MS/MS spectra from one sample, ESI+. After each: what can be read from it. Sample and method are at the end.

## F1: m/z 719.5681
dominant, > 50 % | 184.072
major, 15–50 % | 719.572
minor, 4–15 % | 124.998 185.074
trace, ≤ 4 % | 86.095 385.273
Likely formula C39H79N2O7P ([M+H]+, ion C39H80N2O7P+). Estimated probability 0.91. Retention 751 s.
Peak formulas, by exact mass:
- 184.072 C5H15NO4P+
- 719.572 C39H80N2O7P+ precursor

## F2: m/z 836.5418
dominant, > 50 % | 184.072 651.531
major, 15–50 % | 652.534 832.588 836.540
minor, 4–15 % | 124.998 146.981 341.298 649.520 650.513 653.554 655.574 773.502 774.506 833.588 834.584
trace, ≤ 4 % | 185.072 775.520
Likely formula C46H78NO10P ([M+H]+, ion C46H79NO10P+). Class: Glycerophospholipids. Estimated probability 0.96. Retention 725 s.
Peak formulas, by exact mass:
- 124.998 C2H6O4P+
- 184.072 C5H15NO4P+
- 773.502 C45H74O8P+ (CH5NO2 lost)
- 836.540 C46H79NO10P+ precursor

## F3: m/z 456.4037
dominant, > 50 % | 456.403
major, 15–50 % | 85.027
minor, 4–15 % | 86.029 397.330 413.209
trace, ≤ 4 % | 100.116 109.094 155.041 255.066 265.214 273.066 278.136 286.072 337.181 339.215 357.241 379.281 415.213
[M+H]+ of CAR 20:0, C27H53NO4 (rule-based lipid annotation). Retention 626 s.
Peak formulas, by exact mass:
- 85.027 C4H5O2+
- 397.330 C24H45O4+ (C3H9N lost)
- 456.403 C27H54NO4+ precursor

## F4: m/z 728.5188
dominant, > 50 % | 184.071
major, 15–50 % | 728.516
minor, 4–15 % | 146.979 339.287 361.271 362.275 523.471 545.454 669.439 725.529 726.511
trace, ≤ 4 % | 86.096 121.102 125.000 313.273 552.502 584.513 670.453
The ion is C38H76NNaO8P+. Class: Glycerophospholipids. This ion alone may not settle the call. Estimated probability 0.93. Retention 708 s.
Peak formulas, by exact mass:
- 669.439 C35H67NaO8P+ (C3H9N lost)
- 728.516 C38H76NNaO8P+ precursor

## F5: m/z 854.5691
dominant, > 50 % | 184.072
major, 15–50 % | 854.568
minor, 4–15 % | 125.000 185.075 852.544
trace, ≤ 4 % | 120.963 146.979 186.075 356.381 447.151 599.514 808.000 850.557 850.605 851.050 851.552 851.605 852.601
Likely formula C50H80NO8P ([M+H]+, ion C50H81NO8P+). Class: Glycerophospholipids. Estimated probability 0.92. Retention 758 s.
Peak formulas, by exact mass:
- 125.000 C2H6O4P+
- 184.072 C5H15NO4P+
- 854.568 C50H81NO8P+ precursor

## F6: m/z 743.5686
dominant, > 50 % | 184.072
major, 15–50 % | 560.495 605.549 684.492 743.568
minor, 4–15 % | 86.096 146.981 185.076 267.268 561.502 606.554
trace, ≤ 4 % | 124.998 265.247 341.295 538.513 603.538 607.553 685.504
The ion is C39H81N2NaO7P+. Estimated probability 0.95. Retention 737 s.
Peak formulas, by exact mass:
- 86.096 C5H12N+
- 146.981 C2H5NaO4P+
- 267.268 C18H35O+
- 684.492 C36H72NNaO7P+ (C3H9N lost)
- 743.568 C39H81N2NaO7P+ precursor

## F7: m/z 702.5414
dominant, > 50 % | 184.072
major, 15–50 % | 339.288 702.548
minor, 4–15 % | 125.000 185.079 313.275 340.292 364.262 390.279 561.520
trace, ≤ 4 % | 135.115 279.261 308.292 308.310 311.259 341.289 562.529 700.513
The ion is C39H77NO7P+. Class: Glycerophospholipids. Estimated probability 1.00. Retention 709 s.
Peak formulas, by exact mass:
- 184.072 C5H15NO4P+
- 185.079 C9H13O4+
- 313.275 C22H35N+•
- 339.288 C21H39O3+
- 364.262 C25H34NO+
- 561.520 C37H69O3+ (C2H8NO4P lost)

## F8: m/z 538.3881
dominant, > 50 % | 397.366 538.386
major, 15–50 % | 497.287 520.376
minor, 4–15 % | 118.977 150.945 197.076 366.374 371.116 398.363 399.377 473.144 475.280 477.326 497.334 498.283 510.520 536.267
Fragments are those of a lysophosphatidylethanolamine. Mass fits LPE 22:0, C27H56NO7P, as [M+H]+. Retention 649 s.
Peak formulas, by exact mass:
- 397.366 C25H49O3+ (C2H8NO4P lost)
- 399.377 C25H51O3+ (C2H6NO4P lost)
- 520.376 C27H55NO6P+ (H2O lost)
- 538.386 C27H57NO7P+ precursor

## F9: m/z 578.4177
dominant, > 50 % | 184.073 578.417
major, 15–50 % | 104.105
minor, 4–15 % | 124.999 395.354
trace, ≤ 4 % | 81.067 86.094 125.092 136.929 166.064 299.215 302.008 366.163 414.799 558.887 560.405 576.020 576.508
Fragments are those of a lysophosphatidylcholine. Mass fits LPC 22:1, C30H60NO7P, as [M+H]+. Retention 610 s.
Peak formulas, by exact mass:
- 104.105 C5H14NO+
- 124.999 C2H6O4P+
- 166.064 C12H8N+
- 395.354 C28H45N+•
- 560.405 C30H59NO6P+ (H2O lost)
- 578.417 C30H61NO7P+ precursor

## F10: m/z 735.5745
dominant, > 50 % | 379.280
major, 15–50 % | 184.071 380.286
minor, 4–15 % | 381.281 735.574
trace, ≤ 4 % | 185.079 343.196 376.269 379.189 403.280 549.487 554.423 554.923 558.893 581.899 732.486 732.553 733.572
The ion is C42H80NaO8+. Class: Glycerolipids. Estimated probability 0.95. Retention 622 s.
Peak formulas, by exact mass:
- 184.071 C9H12O4+•
- 381.281 C19H41O7+
- 735.574 C42H80NaO8+ precursor

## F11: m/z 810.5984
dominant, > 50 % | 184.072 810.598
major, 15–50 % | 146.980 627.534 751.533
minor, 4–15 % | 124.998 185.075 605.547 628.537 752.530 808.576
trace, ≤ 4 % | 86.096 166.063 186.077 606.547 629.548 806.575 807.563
The ion is C44H86NNaO8P+. Class: Glycerophospholipids. Estimated probability 0.95. Retention 694 s.
Peak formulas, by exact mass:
- 146.980 C2H5NaO4P+
- 627.534 C41H71O4+ (C3H15NNaO4P lost)
- 810.598 C44H86NNaO8P+ precursor

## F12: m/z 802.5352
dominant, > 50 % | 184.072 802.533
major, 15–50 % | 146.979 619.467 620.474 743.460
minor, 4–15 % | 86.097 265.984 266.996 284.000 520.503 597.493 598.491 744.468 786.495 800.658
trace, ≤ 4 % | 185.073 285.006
The ion is C44H78NNaO8P+. Class: Glycerophospholipids. Estimated probability 0.94. Retention 775 s.
Peak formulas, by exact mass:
- 86.097 C5H12N+
- 743.460 C41H69NaO8P+ (C3H9N lost)
- 744.468 C41H70NaO8P+•
- 786.495 C43H74NNaO8P+ (CH4 lost)
- 802.533 C44H78NNaO8P+ precursor

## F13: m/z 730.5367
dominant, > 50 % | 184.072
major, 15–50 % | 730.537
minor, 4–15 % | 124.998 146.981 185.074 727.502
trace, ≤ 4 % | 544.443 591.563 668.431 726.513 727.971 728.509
Likely formula C40H76NO8P ([M+H]+, ion C40H77NO8P+). Class: Glycerophospholipids. Estimated probability 0.94. Retention 772 s.
Peak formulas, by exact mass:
- 124.998 C2H6O4P+
- 184.072 C5H15NO4P+
- 730.537 C40H77NO8P+ precursor

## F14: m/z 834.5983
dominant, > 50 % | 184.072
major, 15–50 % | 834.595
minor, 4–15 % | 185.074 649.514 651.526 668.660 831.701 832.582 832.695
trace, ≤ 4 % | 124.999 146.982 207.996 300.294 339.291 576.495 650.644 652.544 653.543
Lipid PC 40:6 (C48H84NO8P, [M+H]+); chains and positions are not fixed. Estimated probability 0.92. Retention 673 s.
Peak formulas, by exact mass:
- 184.072 C5H15NO4P+
- 834.595 C48H85NO8P+ precursor

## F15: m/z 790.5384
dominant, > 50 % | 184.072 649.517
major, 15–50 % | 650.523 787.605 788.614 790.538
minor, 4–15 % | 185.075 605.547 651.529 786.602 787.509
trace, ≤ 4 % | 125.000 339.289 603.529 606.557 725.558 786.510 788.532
The ion is C45H77NO8P+. Class: Glycerophospholipids. Estimated probability 1.00. Retention 790 s.
Peak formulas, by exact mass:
- 184.072 C5H15NO4P+
- 605.547 C39H73O4+ (C6H4NO4P lost)
- 649.517 C43H69O4+ (C2H8NO4P lost)
- 790.538 C45H77NO8P+ precursor

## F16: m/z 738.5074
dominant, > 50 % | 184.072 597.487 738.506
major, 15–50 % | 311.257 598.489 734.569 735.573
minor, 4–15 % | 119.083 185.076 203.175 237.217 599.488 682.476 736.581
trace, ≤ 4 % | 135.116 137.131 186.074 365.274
The ion is C41H73NO8P+. Estimated probability 0.99. Retention 753 s.
Peak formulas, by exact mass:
- 184.072 C5H15NO4P+
- 311.257 C19H35O3+
- 597.487 C39H65O4+ (C2H8NO4P lost)
- 682.476 C38H69NO7P+ (C3H4O lost)
- 738.506 C41H73NO8P+ precursor

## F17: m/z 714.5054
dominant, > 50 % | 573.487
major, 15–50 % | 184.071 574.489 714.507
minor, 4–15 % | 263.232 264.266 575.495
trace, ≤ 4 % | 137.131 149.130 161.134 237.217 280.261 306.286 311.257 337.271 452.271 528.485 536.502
The ion is C39H73NO8P+. Class: Glycerophospholipids. Estimated probability 1.00. Retention 764 s.
Peak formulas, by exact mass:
- 184.071 C5H15NO4P+
- 264.266 C18H34N+
- 573.487 C37H65O4+ (C2H8NO4P lost)
- 714.507 C39H73NO8P+ precursor

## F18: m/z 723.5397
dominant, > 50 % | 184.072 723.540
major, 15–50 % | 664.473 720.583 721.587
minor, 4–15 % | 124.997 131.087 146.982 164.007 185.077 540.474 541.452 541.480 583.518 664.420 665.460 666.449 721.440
The ion is C39H77N2NaO6P+. Class: Sphingolipids. Estimated probability 0.98. Retention 721 s.
Peak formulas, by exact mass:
- 124.997 C4HN2O3+
- 146.982 C4H4O4P+
- 164.007 C2H8NNaO4P+
- 665.460 C35H67N2NaO6P+ (C4H10 lost)
- 723.540 C39H77N2NaO6P+ precursor

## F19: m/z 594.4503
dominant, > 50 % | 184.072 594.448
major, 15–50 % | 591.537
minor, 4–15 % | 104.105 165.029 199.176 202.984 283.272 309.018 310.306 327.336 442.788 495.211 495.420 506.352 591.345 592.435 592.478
[M+H]+ of LPC 23:0, C31H64NO7P (rule-based lipid annotation). Retention 684 s.
Peak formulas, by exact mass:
- 165.029 C5H10O4P+
- 184.072 C5H15NO4P+
- 310.306 C20H40NO+
- 594.448 C31H65NO7P+ precursor

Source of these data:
Source: Mus musculus
Mass spectrometer: Bruker impact HD (Q-TOF)
Preparation in this study: Tissue and biofluid extracts analysed by LC-MS/MS on a Bruker impact HD Q-TOF.
Sample metadata: time: embryonic day 17.5
Project: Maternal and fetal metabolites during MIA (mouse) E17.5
